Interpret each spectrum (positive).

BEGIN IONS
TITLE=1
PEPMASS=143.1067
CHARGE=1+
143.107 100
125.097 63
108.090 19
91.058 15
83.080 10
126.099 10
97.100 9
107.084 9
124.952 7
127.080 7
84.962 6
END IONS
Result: C8H15O2+; most likely C8H14O2 as [M+H]+. No structure assigned. (p = 0.98). Observed at 77 s.
Peak assignments: 97.100 C7H13+ | 107.084 C8H11+ | 125.097 C8H13O+ | 143.107 precursor
Structure candidates for C8H14O2 [M+H]+, most likely first: CCCC1CCCC(=O)O1, p=0.39 | 4,5,6-trimethyloxan-2-one, CC1CC(=O)OC(C)C1C, p=0.12 | 4-butyloxolan-2-one, CCCCC1COC(=O)C1, p=0.06 | gamma-Octanolactone, CCCCC1CCC(=O)O1, p=0.05 | other, p=0.38

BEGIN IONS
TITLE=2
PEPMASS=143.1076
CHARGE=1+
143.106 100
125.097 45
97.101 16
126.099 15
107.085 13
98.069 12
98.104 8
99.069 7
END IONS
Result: C8H15O2+; most likely C8H14O2 as [M+H]+. No structure assigned. Class: Lactones. (p = 0.95). Observed at 94 s.
Peak assignments: 97.101 C7H13+ | 107.085 C8H11+ | 125.097 C8H13O+ | 143.106 precursor
Structure candidates for C8H14O2 [M+H]+, most likely first: CCCC1CCCC(=O)O1, p=0.24 | gamma-Octanolactone, CCCCC1CCC(=O)O1, p=0.12 | other, p=0.64

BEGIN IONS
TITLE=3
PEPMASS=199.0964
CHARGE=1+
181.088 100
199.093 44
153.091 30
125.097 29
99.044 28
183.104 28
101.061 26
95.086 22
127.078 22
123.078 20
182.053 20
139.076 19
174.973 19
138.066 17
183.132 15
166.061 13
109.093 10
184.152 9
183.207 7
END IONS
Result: Composition C10H15O4+; not identified further. (p = 0.99). Observed at 121 s.
Peak assignments: 95.086 C7H11+ | 99.044 C5H7O2+ | 101.061 C5H9O2+ | 125.097 C8H13O+ | 139.076 C8H11O2+ | 153.091 C9H13O2+ | 181.088 C10H13O3+
Structure candidates for C10H14O4 [M+H]+, most likely first: 4,4,7a-trimethyl-4a,5-dihydro-3H-furo[3,4-b]pyran-2,7-dione, CC1(C)CC(=O)OC2(C)C(=O)OCC12, p=0.11 | Annularin A, CCC(O)c1oc(=O)cc(OC)c1C, p=0.07 | COC1=CC(=O)C(C)C(C(=O)O)C1C, p=0.05 | other, p=0.77

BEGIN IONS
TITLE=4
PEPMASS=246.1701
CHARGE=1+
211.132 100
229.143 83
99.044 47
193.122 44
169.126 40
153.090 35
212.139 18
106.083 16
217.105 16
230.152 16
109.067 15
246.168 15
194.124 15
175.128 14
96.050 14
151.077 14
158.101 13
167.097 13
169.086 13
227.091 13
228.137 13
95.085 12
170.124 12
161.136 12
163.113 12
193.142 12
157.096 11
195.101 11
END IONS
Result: Composition C12H24NO4+; not identified further. (p = 0.96). Observed at 139 s.
Peak assignments: 95.085 C7H11+ | 99.044 C5H7O2+ | 109.067 C7H9O+ | 151.077 C9H11O2+ | 153.090 C9H13O2+ | 163.113 C11H15O+ | 169.086 C9H13O3+ | 193.122 C12H17O2+ | 193.142 C9H21O4+ | 211.132 C12H19O3+ | 229.143 C12H21O4+ | 246.168 precursor

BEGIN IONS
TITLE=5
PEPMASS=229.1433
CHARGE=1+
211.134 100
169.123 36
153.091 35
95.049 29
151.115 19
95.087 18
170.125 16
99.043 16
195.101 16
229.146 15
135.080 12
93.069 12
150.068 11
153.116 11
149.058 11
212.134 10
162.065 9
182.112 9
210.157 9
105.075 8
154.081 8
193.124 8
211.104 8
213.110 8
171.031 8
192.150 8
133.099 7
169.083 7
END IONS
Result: Composition C12H21O4+; not identified further. (p = 1.00). Observed at 143 s.
Peak assignments: 93.069 C7H9+ | 95.049 C6H7O+ | 95.087 C7H11+ | 99.043 C5H7O2+ | 135.080 C9H11O+ | 153.091 C9H13O2+ | 169.123 C10H17O2+ | 193.124 C12H17O2+ | 195.101 C11H15O3+ | 211.134 C12H19O3+ | 213.110 C11H17O4+ | 229.146 precursor

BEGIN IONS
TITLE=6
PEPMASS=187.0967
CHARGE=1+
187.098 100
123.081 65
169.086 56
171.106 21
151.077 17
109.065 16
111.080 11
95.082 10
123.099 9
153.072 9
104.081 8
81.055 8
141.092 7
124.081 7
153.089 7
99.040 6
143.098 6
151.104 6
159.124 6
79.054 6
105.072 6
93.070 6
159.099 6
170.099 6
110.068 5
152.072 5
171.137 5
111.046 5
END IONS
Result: C9H15O4+; most likely C9H14O4 as [M+H]+. No structure assigned. (p = 0.92). Observed at 144 s.
Peak assignments: 79.054 C6H7+ | 93.070 C7H9+ | 109.065 C7H9O+ | 111.080 C7H11O+ | 123.081 C8H11O+ | 141.092 C8H13O2+ | 151.077 C9H11O2+ | 169.086 C9H13O3+ | 187.098 precursor

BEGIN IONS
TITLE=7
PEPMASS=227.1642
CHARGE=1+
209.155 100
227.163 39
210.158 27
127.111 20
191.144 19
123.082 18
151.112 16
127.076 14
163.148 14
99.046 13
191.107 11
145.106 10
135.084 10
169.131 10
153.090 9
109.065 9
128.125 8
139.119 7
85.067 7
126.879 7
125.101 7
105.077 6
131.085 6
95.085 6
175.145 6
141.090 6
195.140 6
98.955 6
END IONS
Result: Composition C13H23O3+; not identified further. (p = 0.94). Observed at 162 s.
Peak assignments: 95.085 C7H11+ | 99.046 C5H7O2+ | 109.065 C7H9O+ | 123.082 C8H11O+ | 127.076 C7H11O2+ | 127.111 C8H15O+ | 131.085 C10H11+ | 141.090 C8H13O2+ | 151.112 C10H15O+ | 153.090 C9H13O2+ | 163.148 C12H19+ | 191.144 C13H19O+ | 195.140 C12H19O2+ | 209.155 C13H21O2+ | 227.163 precursor

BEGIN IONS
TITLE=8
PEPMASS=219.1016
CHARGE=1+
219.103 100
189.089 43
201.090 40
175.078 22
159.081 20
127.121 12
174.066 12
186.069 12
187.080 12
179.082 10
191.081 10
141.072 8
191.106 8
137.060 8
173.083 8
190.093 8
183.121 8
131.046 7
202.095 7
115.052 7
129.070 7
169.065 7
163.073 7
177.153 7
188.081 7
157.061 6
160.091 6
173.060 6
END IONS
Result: Composition C13H15O3+; not identified further. (p = 0.98). Observed at 165 s.
Peak assignments: 129.070 C10H9+ | 137.060 C8H9O2+ | 141.072 C11H9+ | 159.081 C11H11O+ | 169.065 C12H9O+ | 173.060 C11H9O2+ | 189.089 C12H13O2+ | 191.106 C12H15O2+ | 201.090 C13H13O2+ | 219.103 precursor

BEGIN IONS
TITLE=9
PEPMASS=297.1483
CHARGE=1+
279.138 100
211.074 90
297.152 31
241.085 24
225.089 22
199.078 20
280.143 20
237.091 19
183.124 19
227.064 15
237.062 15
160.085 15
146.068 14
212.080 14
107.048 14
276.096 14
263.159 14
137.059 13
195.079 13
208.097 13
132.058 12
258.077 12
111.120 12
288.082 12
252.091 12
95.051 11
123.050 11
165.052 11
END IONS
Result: Composition C19H21O3+; not identified further. (p = 0.94). Observed at 165 s.
Peak assignments: 107.048 C7H7O+ | 137.059 C8H9O2+ | 195.079 C14H11O+ | 211.074 C14H11O2+ | 225.089 C15H13O2+ | 237.091 C16H13O2+ | 241.085 C15H13O3+ | 279.138 C19H19O2+

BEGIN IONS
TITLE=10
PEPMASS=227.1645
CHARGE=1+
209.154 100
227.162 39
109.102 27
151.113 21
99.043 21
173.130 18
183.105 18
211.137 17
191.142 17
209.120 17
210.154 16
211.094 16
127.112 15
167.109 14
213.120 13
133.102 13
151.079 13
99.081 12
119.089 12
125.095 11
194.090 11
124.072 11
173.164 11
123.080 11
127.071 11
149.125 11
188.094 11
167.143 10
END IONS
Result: Composition C13H23O3+; not identified further. (p = 0.94). Observed at 168 s.
Peak assignments: 99.043 C5H7O2+ | 99.081 C6H11O+ | 109.102 C8H13+ | 123.080 C8H11O+ | 125.095 C8H13O+ | 127.112 C8H15O+ | 133.102 C10H13+ | 151.113 C10H15O+ | 167.143 C11H19O+ | 191.142 C13H19O+ | 209.154 C13H21O2+ | 227.162 precursor

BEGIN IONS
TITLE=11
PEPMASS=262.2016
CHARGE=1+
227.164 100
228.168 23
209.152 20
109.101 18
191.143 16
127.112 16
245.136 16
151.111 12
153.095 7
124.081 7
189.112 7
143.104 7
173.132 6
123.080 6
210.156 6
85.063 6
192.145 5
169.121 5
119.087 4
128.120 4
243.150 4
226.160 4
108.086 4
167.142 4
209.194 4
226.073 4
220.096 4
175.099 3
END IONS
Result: C13H28NO4+; most likely C13H24O4 as [M+NH4]+. No structure assigned. (p = 0.95). Observed at 175 s.
Peak assignments: 85.063 C5H9O+ | 109.101 C8H13+ | 119.087 C9H11+ | 123.080 C8H11O+ | 127.112 C8H15O+ | 151.111 C10H15O+ | 169.121 C10H17O2+ | 173.132 C13H17+ | 189.112 C9H17O4+ | 191.143 C13H19O+ | 209.152 C13H21O2+ | 227.164 C13H23O3+

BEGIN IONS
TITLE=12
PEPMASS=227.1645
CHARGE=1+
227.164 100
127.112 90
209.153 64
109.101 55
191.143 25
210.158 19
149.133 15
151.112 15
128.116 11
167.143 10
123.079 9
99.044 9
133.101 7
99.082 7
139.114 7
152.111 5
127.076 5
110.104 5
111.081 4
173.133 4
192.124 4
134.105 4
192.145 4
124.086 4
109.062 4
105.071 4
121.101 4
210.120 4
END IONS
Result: Composition C13H23O3+; not identified further. (p = 1.00). Observed at 178 s.
Peak assignments: 99.044 C5H7O2+ | 99.082 C6H11O+ | 105.071 C8H9+ | 109.101 C8H13+ | 111.081 C7H11O+ | 121.101 C9H13+ | 123.079 C8H11O+ | 127.076 C7H11O2+ | 127.112 C8H15O+ | 133.101 C10H13+ | 149.133 C11H17+ | 151.112 C10H15O+ | 167.143 C11H19O+ | 173.133 C13H17+ | 191.143 C13H19O+ | 209.153 C13H21O2+ | 227.164 precursor

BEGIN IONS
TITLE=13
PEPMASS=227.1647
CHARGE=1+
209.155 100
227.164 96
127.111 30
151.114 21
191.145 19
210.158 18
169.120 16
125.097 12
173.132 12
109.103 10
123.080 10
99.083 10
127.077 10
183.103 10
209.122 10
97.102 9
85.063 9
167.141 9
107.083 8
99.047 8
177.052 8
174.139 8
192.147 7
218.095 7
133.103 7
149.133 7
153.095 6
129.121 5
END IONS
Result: C13H23O3+; most likely C13H22O3 as [M+H]+. No structure assigned. (p = 0.91). Observed at 181 s.
Peak assignments: 85.063 C5H9O+ | 97.102 C7H13+ | 109.103 C8H13+ | 123.080 C8H11O+ | 125.097 C8H13O+ | 127.077 C7H11O2+ | 127.111 C8H15O+ | 133.103 C10H13+ | 149.133 C11H17+ | 169.120 C10H17O2+ | 173.132 C13H17+ | 183.103 C10H15O3+ | 209.155 C13H21O2+ | 227.164 precursor

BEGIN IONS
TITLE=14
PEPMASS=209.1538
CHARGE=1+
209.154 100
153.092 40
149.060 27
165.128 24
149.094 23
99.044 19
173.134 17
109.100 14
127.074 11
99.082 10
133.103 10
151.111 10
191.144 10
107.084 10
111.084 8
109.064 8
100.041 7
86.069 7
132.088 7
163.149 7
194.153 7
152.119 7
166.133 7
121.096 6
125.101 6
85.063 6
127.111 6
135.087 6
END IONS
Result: Composition C13H21O2+; not identified further. (p = 0.97). Observed at 210 s.
Peak assignments: 85.063 C5H9O+ | 99.044 C5H7O2+ | 99.082 C6H11O+ | 107.084 C8H11+ | 109.064 C7H9O+ | 109.100 C8H13+ | 127.074 C7H11O2+ | 127.111 C8H15O+ | 133.103 C10H13+ | 151.111 C10H15O+ | 153.092 C9H13O2+ | 163.149 C12H19+ | 165.128 C11H17O+ | 173.134 C13H17+ | 191.144 C13H19O+ | 209.154 precursor

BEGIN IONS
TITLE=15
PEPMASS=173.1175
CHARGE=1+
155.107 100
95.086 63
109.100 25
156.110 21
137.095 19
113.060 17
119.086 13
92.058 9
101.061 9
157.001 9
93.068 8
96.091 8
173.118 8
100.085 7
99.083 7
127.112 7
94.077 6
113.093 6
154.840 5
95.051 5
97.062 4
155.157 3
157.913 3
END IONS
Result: C9H17O3+; most likely C9H16O3 as [M+H]+. No structure assigned. (p = 0.94). Observed at 213 s.
Peak assignments: 95.086 C7H11+ | 101.061 C5H9O2+ | 109.100 C8H13+ | 113.060 C6H9O2+ | 119.086 C9H11+ | 127.112 C8H15O+ | 137.095 C9H13O+ | 155.107 C9H15O2+ | 173.118 precursor
Structure candidates for C9H16O3 [M+H]+, most likely first: 4-oxononanoic acid, CCCCCC(=O)CCC(=O)O, p=0.20 | 6-(2-hydroxybutyl)oxan-2-one, CCC(O)CC1CCCC(=O)O1, p=0.06 | other, p=0.74

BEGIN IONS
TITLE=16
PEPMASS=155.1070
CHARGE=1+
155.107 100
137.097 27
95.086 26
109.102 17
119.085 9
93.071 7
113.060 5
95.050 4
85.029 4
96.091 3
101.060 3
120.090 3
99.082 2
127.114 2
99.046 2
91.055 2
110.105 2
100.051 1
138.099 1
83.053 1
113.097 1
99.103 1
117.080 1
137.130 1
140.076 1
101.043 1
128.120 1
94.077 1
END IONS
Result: Composition C9H15O2+; not identified further. Class: Lactones. (p = 1.00). Observed at 214 s.
Peak assignments: 85.029 C4H5O2+ | 91.055 C7H7+ | 93.071 C7H9+ | 95.050 C6H7O+ | 95.086 C7H11+ | 99.046 C5H7O2+ | 101.060 C5H9O2+ | 109.102 C8H13+ | 113.060 C6H9O2+ | 119.085 C9H11+ | 137.097 C9H13O+ | 155.107 precursor

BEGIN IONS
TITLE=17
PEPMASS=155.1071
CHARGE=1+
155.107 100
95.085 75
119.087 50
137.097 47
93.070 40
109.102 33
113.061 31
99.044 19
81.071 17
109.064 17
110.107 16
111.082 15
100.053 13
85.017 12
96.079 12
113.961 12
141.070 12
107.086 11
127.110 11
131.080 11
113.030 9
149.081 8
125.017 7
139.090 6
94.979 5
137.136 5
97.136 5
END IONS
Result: Composition C9H15O2+; not identified further. (p = 1.00). Observed at 215 s.
Peak assignments: 81.071 C6H9+ | 93.070 C7H9+ | 95.085 C7H11+ | 99.044 C5H7O2+ | 107.086 C8H11+ | 109.064 C7H9O+ | 109.102 C8H13+ | 111.082 C7H11O+ | 113.061 C6H9O2+ | 119.087 C9H11+ | 137.097 C9H13O+ | 155.107 precursor

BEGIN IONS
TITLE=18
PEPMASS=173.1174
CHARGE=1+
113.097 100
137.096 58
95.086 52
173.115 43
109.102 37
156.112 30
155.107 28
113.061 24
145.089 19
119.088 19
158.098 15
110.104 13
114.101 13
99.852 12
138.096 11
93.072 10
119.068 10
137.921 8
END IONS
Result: C9H17O3+; most likely C9H16O3 as [M+H]+. No structure assigned. (p = 0.90). Observed at 216 s.
Peak assignments: 93.072 C7H9+ | 95.086 C7H11+ | 109.102 C8H13+ | 113.061 C6H9O2+ | 113.097 C7H13O+ | 137.096 C9H13O+ | 155.107 C9H15O2+

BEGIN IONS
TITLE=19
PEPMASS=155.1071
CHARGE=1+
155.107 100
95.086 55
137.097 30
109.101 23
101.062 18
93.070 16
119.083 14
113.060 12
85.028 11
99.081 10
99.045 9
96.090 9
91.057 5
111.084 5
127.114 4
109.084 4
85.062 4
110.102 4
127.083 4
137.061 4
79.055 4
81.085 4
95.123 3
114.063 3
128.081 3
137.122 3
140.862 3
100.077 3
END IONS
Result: C9H15O2+; most likely C9H14O2 as [M+H]+. No structure assigned. Class: Lactones. (p = 0.95). Observed at 224 s.
Peak assignments: 79.055 C6H7+ | 85.028 C4H5O2+ | 93.070 C7H9+ | 95.086 C7H11+ | 99.045 C5H7O2+ | 99.081 C6H11O+ | 109.101 C8H13+ | 113.060 C6H9O2+ | 137.097 C9H13O+ | 155.107 precursor
Structure candidates for C9H14O2 [M+H]+, most likely first: Octahydrocoumarin, trans-(-)-, O=C1CCC2CCCCC2O1, p=0.33 | 5-pent-1-enyloxolan-2-one, CCCC=CC1CCC(=O)O1, p=0.18 | 5-(3-methylbut-1-enyl)oxolan-2-one, CC(C)C=CC1CCC(=O)O1, p=0.05 | 5-(2,2-dimethylcyclopropyl)oxolan-2-one, CC1(C)CC1C1CCC(=O)O1, p=0.03 | other, p=0.41

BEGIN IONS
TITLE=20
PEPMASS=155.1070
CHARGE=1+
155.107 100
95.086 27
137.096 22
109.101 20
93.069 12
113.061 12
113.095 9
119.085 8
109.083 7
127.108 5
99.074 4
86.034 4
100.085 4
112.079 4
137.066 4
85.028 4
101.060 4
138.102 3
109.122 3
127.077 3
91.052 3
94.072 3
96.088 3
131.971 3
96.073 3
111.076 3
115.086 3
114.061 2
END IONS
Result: Composition C9H15O2+; not identified further. Class: Lactones. (p = 1.00). Observed at 225 s.
Peak assignments: 85.028 C4H5O2+ | 93.069 C7H9+ | 95.086 C7H11+ | 101.060 C5H9O2+ | 109.101 C8H13+ | 113.061 C6H9O2+ | 113.095 C7H13O+ | 119.085 C9H11+ | 127.077 C7H11O2+ | 137.096 C9H13O+ | 155.107 precursor

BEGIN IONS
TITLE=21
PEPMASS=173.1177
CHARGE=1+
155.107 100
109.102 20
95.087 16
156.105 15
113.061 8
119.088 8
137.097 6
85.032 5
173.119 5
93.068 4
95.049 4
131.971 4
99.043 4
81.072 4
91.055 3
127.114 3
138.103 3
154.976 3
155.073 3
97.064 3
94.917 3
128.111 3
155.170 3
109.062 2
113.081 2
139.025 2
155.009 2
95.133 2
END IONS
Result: Composition C9H17O3+; not identified further. (p = 1.00). Observed at 225 s.
Peak assignments: 95.087 C7H11+ | 109.102 C8H13+ | 113.061 C6H9O2+ | 137.097 C9H13O+ | 155.107 C9H15O2+ | 173.119 precursor

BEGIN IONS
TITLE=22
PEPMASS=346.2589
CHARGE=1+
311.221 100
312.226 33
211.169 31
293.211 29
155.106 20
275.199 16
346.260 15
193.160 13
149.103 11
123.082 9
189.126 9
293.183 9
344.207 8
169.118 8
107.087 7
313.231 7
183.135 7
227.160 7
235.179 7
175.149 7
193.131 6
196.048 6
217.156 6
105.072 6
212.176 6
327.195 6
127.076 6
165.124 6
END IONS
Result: C18H36NO5+; most likely C18H32O5 as [M+NH4]+. No structure assigned. (p = 0.93). Observed at 229 s.
Peak assignments: 107.087 C8H11+ | 123.082 C8H11O+ | 127.076 C7H11O2+ | 155.106 C9H15O2+ | 175.149 C13H19+ | 189.126 C13H17O+ | 211.169 C13H23O2+ | 275.199 C18H27O2+ | 293.211 C18H29O3+ | 311.221 C18H31O4+ | 346.260 precursor

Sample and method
Acquired on: maXis
Study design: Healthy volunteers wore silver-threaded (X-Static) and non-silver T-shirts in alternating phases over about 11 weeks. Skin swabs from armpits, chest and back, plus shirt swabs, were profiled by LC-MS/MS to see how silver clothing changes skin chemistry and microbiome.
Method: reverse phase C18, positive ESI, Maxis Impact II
Run type: blank
Project: Lululemon clothes study
